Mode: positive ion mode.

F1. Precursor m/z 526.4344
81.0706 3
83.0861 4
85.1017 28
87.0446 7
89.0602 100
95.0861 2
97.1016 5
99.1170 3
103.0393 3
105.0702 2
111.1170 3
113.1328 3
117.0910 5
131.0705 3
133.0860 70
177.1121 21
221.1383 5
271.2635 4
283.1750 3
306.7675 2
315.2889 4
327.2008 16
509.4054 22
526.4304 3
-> C27H60NO8+; most likely C27H56O8 as [M+NH4]+. No structure assigned. Class: Organooxygen compounds. Estimated probability 0.95. Elutes at 6.9 min.
Ranked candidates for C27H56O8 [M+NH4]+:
CCCCCCCCCCCCCOCCOCCOCCOCCOCCOCCOCCO 0.19
CCCCCCCCCCCC(C)OCCOCCOCCOCCOCCOCCOCCO (in silico) 0.10
not listed 0.71

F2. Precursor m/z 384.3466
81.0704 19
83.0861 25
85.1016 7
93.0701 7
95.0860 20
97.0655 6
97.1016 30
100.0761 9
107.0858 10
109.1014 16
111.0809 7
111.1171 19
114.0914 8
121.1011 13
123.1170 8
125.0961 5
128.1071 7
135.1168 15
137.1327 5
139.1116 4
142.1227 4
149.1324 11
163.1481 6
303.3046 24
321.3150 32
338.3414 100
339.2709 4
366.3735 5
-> C23H46NO3+; most likely C23H45NO3 as [M+H]+. No structure assigned. Estimated probability 0.98. Elutes at 7.4 min.
Ranked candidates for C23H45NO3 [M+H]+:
23-amino-23-oxotricosanoic acid, NC(=O)CCCCCCCCCCCCCCCCCCCCCC(=O)O 0.14
not listed 0.86

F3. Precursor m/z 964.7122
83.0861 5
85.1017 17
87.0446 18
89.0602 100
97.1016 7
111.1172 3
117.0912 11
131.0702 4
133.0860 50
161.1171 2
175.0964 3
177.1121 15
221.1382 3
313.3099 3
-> C48H102NO17+; most likely C48H98O17 as [M+NH4]+. No structure assigned. Estimated probability 0.96. Elutes at 7.5 min.
Ranked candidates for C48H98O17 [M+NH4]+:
CCCCCCCCCCCCCCCCOCCOCCOCCOCCOCCOCCOCCOCCOCCOCCOCCOCCOCCOCCOCCOCCO 0.30
not listed 0.70

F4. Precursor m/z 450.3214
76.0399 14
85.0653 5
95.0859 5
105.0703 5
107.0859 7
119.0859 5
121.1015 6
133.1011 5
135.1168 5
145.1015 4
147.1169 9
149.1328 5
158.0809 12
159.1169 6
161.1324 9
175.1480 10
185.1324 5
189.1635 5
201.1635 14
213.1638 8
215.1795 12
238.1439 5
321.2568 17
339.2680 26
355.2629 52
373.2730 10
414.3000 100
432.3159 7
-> Neutral losses: H4O2 (two waters) to 414.3000. Putatively Glycoursodeoxycholic acid (C26H43NO5, [M+H]+): CC12CCC(O)CC1CC(O)C1C2CCC2(C)C(C(C)CCC(=O)NCC(=O)O)CCC12 Ambiguous: glycodeoxycholic acid (CC(CCC(=O)NCC(=O)O)C1CCC2C3CCC4CC(O)CCC4(C)C3CC(O)C12C) fits too. Elutes at 6.1 min.

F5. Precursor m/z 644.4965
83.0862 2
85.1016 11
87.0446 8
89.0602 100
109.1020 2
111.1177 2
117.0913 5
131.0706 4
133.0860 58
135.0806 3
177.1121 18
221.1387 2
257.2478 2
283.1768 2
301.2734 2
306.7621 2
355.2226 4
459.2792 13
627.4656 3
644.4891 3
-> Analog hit: Polidocanol | CCCCCCCCCCCCOCCOCCOCCOCCOCCOCCOCCOCCOCCO | [M+NH4]+ | delta +44.0262 | +C2H4O. (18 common, 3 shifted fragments) So [M+NH4]+ of C32H66O11. The formula is firmer than the structure. Elutes at 6.9 min.

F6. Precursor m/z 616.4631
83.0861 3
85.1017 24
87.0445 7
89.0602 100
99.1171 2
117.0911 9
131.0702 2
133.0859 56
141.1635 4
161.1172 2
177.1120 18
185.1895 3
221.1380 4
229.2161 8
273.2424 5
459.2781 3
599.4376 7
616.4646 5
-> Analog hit: Polidocanol | CCCCCCCCCCCCOCCOCCOCCOCCOCCOCCOCCOCCOCCO | [M+NH4]+ | delta +15.9949 | +O. 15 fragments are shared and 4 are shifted. Likely C30H62O11, observed as [M+NH4]+. Suggests an extra oxygen (hydroxylated or oxidized form). Treat the relationship as a lead only. Elutes at 6.6 min.

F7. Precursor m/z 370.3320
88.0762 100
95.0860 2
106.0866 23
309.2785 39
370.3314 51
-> [M+H]+ of FA 18:1 amide of diethanolamine, C22H43NO3. Estimated probability 0.97. Elutes at 6.3 min.

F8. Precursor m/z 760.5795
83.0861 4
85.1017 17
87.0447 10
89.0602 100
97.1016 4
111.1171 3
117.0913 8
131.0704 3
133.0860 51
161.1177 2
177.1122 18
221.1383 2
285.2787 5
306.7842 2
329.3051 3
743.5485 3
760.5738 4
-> Fragments: 177.1122 C8H17O4+, 133.0860 C6H13O3+, 89.0602 C4H9O2+. C38H82NO13+; most likely C38H78O13 as [M+NH4]+. No structure assigned. Class: Organooxygen compounds. Estimated probability 0.97. Elutes at 7.2 min.
Ranked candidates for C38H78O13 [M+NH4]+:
CCCCCCCCCCCCCCOCCOCCOCCOCCOCCOCCOCCOCCOCCOCCOCCOCCO 0.30
not listed 0.70

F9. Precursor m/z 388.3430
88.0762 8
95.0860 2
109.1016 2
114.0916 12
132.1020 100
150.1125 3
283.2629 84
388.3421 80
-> Fragments: 283.2629 C18H35O2+, 132.1020 C6H14NO2+, 114.0916 C6H12NO+. C22H46NO4+; most likely C22H45NO4 as [M+H]+. No structure assigned. Estimated probability 0.99. Elutes at 6.3 min.
Ranked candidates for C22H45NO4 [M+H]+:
2-[bis(2-hydroxyethyl)amino]ethyl hexadecanoate, CCCCCCCCCCCCCCCC(=O)OCCN(CCO)CCO 0.43
not listed 0.57

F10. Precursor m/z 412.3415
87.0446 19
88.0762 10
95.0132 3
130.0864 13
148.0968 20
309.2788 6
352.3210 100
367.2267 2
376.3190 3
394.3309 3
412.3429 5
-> The ion is C24H46NO4+. Estimated probability 0.99. Elutes at 7.2 min.

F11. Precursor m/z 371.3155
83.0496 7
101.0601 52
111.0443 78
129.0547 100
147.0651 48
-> [M+H]+ of Di(2-ethylhexyl) adipate (C22H42O4); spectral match. C(CCCC(=O)OCC(CC)CCCC)C(=O)OCC(CC)CCCC. Elutes at 7.8 min.

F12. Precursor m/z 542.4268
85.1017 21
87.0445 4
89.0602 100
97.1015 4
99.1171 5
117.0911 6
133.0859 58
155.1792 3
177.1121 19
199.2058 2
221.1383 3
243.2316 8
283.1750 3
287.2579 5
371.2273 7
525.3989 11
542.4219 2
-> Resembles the [M+NH4]+ spectrum of Polidocanol (CCCCCCCCCCCCOCCOCCOCCOCCOCCOCCOCCOCCOCCO, m/z 600.4681); the precursor differs by -C3H6O. (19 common, 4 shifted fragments) That gives C27H56O9 ([M+NH4]+). The link is tentative. Elutes at 6.8 min.

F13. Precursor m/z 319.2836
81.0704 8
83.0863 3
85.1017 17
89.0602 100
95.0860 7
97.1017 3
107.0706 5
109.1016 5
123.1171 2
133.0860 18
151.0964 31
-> Level 3: C18H38O4 | [M+H]+ | Triethylene Glycol Monododecyl Ether or isomer | CCCCCCCCCCCCOCCOCCOCCO Branching and double-bond position are not determined by this spectrum. Elutes at 7.0 min.

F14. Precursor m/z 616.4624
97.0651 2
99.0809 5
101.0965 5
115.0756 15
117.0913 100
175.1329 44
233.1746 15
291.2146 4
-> Fragments: 175.1329 C9H19O3+, 117.0913 C6H13O2+. PPG (10), CC(O)COC(C)COC(C)COC(C)COC(C)COC(C)COC(C)COC(C)COC(C)COC(C)CO or a close isomer (C30H62O11, [M+NH4]+). Estimated probability 0.95. Elutes at 6.1 min.
Ranked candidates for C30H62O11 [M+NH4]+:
PPG (10), CC(O)COC(C)COC(C)COC(C)COC(C)COC(C)COC(C)COC(C)COC(C)COC(C)CO 0.48
CC(O)COC(C)COC(C)COC(C)COC(C)COCC(C)OCC(C)OCC(C)OCC(C)OCC(C)O 0.10
not listed 0.42

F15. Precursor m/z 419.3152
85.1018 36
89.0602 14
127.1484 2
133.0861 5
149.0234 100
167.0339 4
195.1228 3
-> The ion is C26H43O4+. Estimated probability 1.00. Elutes at 7.7 min.

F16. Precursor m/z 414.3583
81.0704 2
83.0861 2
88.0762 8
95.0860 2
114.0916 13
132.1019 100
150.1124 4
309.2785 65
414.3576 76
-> Fragment formulas: 309.2785 C20H37O2+, 150.1124 C6H16NO3+, 132.1019 C6H14NO2+, 114.0916 C6H12NO+, 88.0762 C4H10NO+. The ion is C24H48NO4+. Class: Fatty Acyls. Estimated probability 1.00. Elutes at 6.3 min.

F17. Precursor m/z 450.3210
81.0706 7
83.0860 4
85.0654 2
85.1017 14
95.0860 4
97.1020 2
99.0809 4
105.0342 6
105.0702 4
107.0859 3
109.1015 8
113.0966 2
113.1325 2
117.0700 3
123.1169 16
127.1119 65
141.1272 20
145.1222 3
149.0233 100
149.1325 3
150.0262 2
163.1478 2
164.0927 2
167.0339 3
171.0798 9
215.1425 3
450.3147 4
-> Peaks explained: 149.0233 C8H5O3+, 141.1272 C9H17O+, 127.1119 C8H15O+. Tentative composition C26H44NO5+. Estimated probability 0.86. Elutes at 7.2 min.

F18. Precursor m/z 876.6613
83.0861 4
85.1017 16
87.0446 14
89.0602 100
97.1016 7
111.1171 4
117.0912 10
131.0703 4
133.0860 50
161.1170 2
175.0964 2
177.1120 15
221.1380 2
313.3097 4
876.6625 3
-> C44H94NO15+; most likely C44H90O15 as [M+NH4]+. No structure assigned. Estimated probability 0.96. Elutes at 7.5 min.
Ranked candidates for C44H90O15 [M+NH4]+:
CCCCCCCCCCCCCCCCOCCOCCOCCOCCOCCOCCOCCOCCOCCOCCOCCOCCOCCOCCO 0.43
not listed 0.57

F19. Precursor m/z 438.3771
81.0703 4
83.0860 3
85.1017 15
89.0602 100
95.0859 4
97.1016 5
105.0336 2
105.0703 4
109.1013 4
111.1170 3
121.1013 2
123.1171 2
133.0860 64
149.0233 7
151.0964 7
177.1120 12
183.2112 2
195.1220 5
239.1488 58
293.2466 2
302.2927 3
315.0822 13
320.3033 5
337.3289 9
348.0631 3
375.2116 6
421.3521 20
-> C23H52NO6+; most likely C23H48O6 as [M+NH4]+. No structure assigned. Estimated probability 0.96. Elutes at 7.1 min.
Ranked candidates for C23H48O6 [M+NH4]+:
2-[2-[2-[2-(2-tridecoxyethoxy)ethoxy]ethoxy]ethoxy]ethanol, CCCCCCCCCCCCCOCCOCCOCCOCCOCCO 0.30
not listed 0.70

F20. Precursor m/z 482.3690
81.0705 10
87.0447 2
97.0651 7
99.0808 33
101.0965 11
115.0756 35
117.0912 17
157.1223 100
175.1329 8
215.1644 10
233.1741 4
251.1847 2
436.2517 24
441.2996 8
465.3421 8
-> C24H52NO8+; most likely C24H48O8 as [M+NH4]+. No structure assigned. Estimated probability 0.98. Elutes at 6.4 min.
Ranked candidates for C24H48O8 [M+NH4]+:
C=CCOCC(C)OCC(C)OCC(C)OCC(C)OCC(C)OCC(C)OCC(C)O (in silico) 0.16
1,5,9,13,17,21,25,29-octaoxacyclodotriacontane, C1COCCCOCCCOCCCOCCCOCCCOCCCOCCCOC1 0.05
CCC(C)(C)C(=O)OCCCOCCCOCCCOCCCOCCCOCCCO 0.05
not listed 0.74

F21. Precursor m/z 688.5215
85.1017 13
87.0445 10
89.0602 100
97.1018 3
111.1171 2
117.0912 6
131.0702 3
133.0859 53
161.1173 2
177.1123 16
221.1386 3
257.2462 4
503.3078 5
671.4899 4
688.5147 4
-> Level 3: related to the [M+NH4]+ ion of Polidocanol, CCCCCCCCCCCCOCCOCCOCCOCCOCCOCCOCCOCCOCCO, with +C4H8O2 (+88.0524 Da). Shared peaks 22, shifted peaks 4. Ion C34H74NO12+, neutral C34H70O12. The formula is firmer than the structure. Elutes at 6.9 min.

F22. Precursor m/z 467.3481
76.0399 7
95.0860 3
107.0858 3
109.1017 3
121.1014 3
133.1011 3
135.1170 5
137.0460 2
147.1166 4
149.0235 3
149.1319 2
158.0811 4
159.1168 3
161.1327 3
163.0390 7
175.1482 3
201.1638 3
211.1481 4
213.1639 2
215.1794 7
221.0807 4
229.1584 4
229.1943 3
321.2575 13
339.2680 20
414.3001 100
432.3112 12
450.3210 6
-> Glycoursodeoxycholic acid, CC(CCC(=O)NCC(=O)O)C1CCC2C3C(O)CC4CC(O)CCC4(C)C3CCC12C or a close isomer (C26H43NO5, [M+NH4]+). Estimated probability 0.93. Elutes at 6.2 min.
Ranked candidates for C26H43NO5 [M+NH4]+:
Glycoursodeoxycholic acid, CC(CCC(=O)NCC(=O)O)C1CCC2C3C(O)CC4CC(O)CCC4(C)C3CCC12C 0.29
glycodeoxycholic acid, CC(CCC(=O)NCC(=O)O)C1CCC2C3CCC4CC(O)CCC4(C)C3CC(O)C12C 0.12
Glycohyodeoxycholic acid, CC(CCC(=O)NCC(=O)O)C1CCC2C3CC(O)C4CC(O)CCC4(C)C3CCC12C 0.06
not listed 0.53

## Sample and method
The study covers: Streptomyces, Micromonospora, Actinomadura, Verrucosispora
Mass spectrometer: Q Exactive
Method: Q Exactive, C18, positive mode
Material: bacterial culture crude extract
Extract: ethyl acetate
Strain: PTE-039
Time: 7 days
Medium: medium A1
Study: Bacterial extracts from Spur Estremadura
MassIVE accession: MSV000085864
